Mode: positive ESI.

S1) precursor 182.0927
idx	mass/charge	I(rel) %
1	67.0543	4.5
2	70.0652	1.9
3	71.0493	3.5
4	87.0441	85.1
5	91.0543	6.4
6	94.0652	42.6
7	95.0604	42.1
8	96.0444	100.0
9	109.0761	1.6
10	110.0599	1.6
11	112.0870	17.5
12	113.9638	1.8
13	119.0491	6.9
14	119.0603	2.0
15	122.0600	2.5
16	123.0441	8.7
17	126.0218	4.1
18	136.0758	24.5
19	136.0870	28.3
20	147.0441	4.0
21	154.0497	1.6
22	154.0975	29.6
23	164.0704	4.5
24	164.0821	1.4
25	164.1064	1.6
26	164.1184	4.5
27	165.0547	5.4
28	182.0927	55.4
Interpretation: Ion C8H12N3O2+, likely [M+H]+ of C8H11N3O2; structure open. Observed at 1.2 min.
Candidates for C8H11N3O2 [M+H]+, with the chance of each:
  CC(=O)C(=O)NCCc1cnc[nH]1 (in silico) (11%)
  other (89%)
Fragment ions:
  182.0927: precursor
  154.0975: C7H12N3O+ loss of CO
  136.0870: C7H10N3+ loss of CH2O2
  123.0441: C7H7O2+ loss of CH5N3
  112.0870: C5H10N3+ loss of C3H2O2
  96.0444: C5H6NO+ loss of C3H6N2O
  95.0604: C5H7N2+ loss of C3H5NO2
  94.0652: C6H8N+ loss of C2H4N2O2
  91.0543: C7H7+ loss of CH5N3O2
  87.0441: C4H7O2+ loss of C4H5N3
  67.0543: C5H7+

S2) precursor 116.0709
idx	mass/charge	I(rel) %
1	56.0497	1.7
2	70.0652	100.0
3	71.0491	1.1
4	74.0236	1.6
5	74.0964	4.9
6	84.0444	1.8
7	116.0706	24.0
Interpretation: Ion formula C5H10NO2+; adduct and structure open. Likely class: Carboxylic acids and derivatives. Observed at 1.1 min.
Fragment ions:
  116.0706: precursor
  70.0652: C4H8N+ loss of CH2O2

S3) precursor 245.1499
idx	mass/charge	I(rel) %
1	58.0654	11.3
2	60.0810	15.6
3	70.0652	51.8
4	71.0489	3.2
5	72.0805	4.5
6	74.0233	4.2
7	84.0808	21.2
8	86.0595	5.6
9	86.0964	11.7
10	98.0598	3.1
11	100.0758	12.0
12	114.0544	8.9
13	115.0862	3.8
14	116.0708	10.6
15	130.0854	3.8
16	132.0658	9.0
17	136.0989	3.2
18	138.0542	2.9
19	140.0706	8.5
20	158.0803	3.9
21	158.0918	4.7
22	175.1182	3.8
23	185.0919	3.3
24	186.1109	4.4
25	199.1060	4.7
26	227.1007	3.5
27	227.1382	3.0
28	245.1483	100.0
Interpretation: Ion C11H21N2O4+, likely [M+H]+ of C11H20N2O4; structure open. Likely class: Carboxylic acids and derivatives. Observed at 1.2 min.
Candidates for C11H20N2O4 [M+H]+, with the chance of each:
  isoleucyl-hydroxyproline, CCC(C)C(N)C(=O)N1CC(O)CC1C(=O)O (9%)
  CC(C)CC(N)C(=O)N1CC(O)CC1C(=O)O (9%)
  other (82%)
Fragment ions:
  245.1483: precursor
  227.1382: C11H19N2O3+ loss of H2O
  185.0919: C8H13N2O3+ loss of C3H8O
  158.0803: C7H12NO3+ loss of C4H9NO
  140.0706: C7H10NO2+
  132.0658: C5H10NO3+
  130.0854: C6H12NO2+
  116.0708: C5H10NO2+
  115.0862: C5H11N2O+
  114.0544: C5H8NO2+
  100.0758: C5H10NO+
  98.0598: C5H8NO+
  86.0964: C5H12N+
  86.0595: C4H8NO+
  84.0808: C5H10N+
  74.0233: C2H4NO2+
  72.0805: C4H10N+
  71.0489: C4H7O+
  70.0652: C4H8N+
  60.0810: C3H10N+
  58.0654: C3H8N+

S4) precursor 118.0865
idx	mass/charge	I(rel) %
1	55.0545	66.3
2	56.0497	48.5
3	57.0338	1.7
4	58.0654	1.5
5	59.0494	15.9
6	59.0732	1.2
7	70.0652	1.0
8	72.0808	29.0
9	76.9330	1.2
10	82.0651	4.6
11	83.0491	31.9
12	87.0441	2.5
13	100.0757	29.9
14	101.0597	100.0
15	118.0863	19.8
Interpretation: Formula C5H11NO2, ion [M+H]+. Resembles 5-aminopentanoate (NCCCCC(=O)O) but not peak for peak; possibly an isomer. Ambiguous: 3-Amino-2,2-dimethylpropanoic acid (CC(C)(CN)C(=O)O) fits too. Observed at 1.1 min.
Fragment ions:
  118.0863: precursor
  101.0597: C5H9O2+ loss of NH3
  100.0757: C5H10NO+ loss of H2O
  83.0491: C5H7O+ loss of H2O + NH3
  82.0651: C5H8N+ loss of 2 H2O
  72.0808: C4H10N+ loss of CH2O2
  59.0494: C3H7O+ loss of C2H5NO
  57.0338: C3H5O+ loss of C2H7NO
  56.0497: C3H6N+ loss of C2H6O2
  55.0545: C4H7+ loss of CH5NO2

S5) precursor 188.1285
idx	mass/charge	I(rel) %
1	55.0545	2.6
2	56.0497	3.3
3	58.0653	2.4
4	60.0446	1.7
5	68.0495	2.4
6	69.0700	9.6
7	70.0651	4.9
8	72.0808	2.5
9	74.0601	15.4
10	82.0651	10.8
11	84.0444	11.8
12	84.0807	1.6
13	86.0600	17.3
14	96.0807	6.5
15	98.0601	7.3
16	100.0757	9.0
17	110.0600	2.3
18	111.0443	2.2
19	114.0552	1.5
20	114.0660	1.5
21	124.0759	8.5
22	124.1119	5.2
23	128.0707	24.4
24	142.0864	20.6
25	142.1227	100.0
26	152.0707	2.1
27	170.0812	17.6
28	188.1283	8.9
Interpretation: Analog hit: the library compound | CCC=CC(=O)NC(C(=O)O)C(C)C | [M+H]+ | delta -12.0000 | -C. Likely C9H17NO3, observed as [M+H]+. The link is tentative. Observed at 1.2 min.
Fragment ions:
  188.1283: precursor
  142.1227: C8H16NO+ loss of CH2O2
  142.0864: C7H12NO2+ loss of C2H6O
  128.0707: C6H10NO2+ loss of C3H8O
  124.0759: C7H10NO+ loss of C2H8O2
  110.0600: C6H8NO+ loss of C3H10O2
  100.0757: C5H10NO+ loss of C4H8O2
  98.0601: C5H8NO+ loss of C4H10O2
  96.0807: C6H10N+ loss of C3H8O3
  86.0600: C4H8NO+
  84.0807: C5H10N+
  84.0444: C4H6NO+
  82.0651: C5H8N+
  72.0808: C4H10N+
  70.0651: C4H8N+
  60.0446: C2H6NO+
  58.0653: C3H8N+
  55.0545: C4H7+

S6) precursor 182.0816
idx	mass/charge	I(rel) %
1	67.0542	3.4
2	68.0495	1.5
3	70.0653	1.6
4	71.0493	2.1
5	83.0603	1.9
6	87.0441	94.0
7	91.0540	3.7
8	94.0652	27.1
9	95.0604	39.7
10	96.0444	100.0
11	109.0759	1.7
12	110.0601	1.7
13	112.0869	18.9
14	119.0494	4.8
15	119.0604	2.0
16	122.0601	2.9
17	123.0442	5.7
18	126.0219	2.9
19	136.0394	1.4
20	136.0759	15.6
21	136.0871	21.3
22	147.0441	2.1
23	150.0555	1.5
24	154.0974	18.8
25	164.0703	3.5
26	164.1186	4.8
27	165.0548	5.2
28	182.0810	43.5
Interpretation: Ion formula C9H12NO3+; adduct and structure open. Observed at 1.2 min.
Candidates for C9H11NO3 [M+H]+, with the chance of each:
  4-(2-Formyl-1H-pyrrol-1-yl)butanoic acid, O=Cc1cccn1CCCC(=O)O (11%)
  Tyrosine, NC(Cc1ccc(O)cc1)C(=O)O (5%)
  other (84%)
Fragment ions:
  182.0810: precursor
  165.0548: C9H9O3+ loss of NH3
  136.0759: C8H10NO+ loss of CH2O2
  123.0442: C7H7O2+ loss of C2H5NO
  119.0494: C8H7O+ loss of CH5NO2
  96.0444: C5H6NO+ loss of C4H6O2
  94.0652: C6H8N+ loss of C3H4O3
  87.0441: C4H7O2+ loss of C5H5NO

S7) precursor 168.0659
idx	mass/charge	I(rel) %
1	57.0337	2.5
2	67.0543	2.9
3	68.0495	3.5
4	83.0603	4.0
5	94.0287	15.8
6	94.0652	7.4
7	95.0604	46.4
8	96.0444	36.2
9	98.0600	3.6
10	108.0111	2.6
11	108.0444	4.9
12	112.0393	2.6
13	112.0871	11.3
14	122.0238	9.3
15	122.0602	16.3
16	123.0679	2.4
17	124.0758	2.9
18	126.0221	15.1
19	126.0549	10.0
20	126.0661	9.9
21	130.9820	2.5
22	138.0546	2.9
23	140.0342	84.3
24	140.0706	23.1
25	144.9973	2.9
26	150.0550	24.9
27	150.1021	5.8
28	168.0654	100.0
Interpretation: Ion formula C8H10NO3+; adduct and structure open. Observed at 1.2 min.
Candidates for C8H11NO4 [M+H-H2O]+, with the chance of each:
  2-(but-2-ynoylamino)-3-hydroxybutanoic acid, CC#CC(=O)NC(C(=O)O)C(C)O (6%)
  O=C(O)C(CO)NCc1ccco1 (4%)
  3-hydroxy-2-(pent-4-ynoylamino)propanoic acid, C#CCCC(=O)NC(CO)C(=O)O (4%)
  other (86%)
Fragment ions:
  168.0654: precursor
  150.0550: C8H8NO2+ loss of H2O
  140.0706: C7H10NO2+ loss of CO
  140.0342: C6H6NO3+ loss of C2H4
  126.0549: C6H8NO2+ loss of C2H2O
  122.0602: C7H8NO+ loss of CH2O2
  122.0238: C6H4NO2+ loss of C2H6O
  108.0444: C6H6NO+ loss of C2H4O2
  98.0600: C5H8NO+ loss of C3H2O2
  96.0444: C5H6NO+ loss of C3H4O2
  94.0652: C6H8N+ loss of C2H2O3
  94.0287: C5H4NO+ loss of C3H6O2
  68.0495: C4H6N+

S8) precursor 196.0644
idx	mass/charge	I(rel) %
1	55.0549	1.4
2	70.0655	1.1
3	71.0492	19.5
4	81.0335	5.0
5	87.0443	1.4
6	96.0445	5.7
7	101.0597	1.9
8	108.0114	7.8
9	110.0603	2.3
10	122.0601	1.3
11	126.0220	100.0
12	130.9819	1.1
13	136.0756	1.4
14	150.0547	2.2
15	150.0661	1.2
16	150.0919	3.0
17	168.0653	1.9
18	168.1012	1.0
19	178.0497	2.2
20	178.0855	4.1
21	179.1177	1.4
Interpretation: Ion C6H14NO4S+, likely [M+H]+ of C6H13NO4S; structure open. Observed at 1.1 min.
Candidates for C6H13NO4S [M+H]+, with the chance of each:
  2-(butanoylamino)ethanesulfonic acid, CCCC(=O)NCCS(=O)(=O)O (in silico) (21%)
  other (79%)
Fragment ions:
  126.0220: C2H8NO3S+ loss of C4H6O
  108.0114: C2H6NO2S+ loss of C4H8O2
  96.0445: C5H6NO+
  81.0335: C5H5O+
  71.0492: C4H7O+

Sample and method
Sample origin: Mus musculus
Acquired on: Q Exactive
Material: feces
Method: Q Exactive
Strain: C57BL/6J
Data set: Hyperglycemic Gut Antibiotic Resilience
Keywords: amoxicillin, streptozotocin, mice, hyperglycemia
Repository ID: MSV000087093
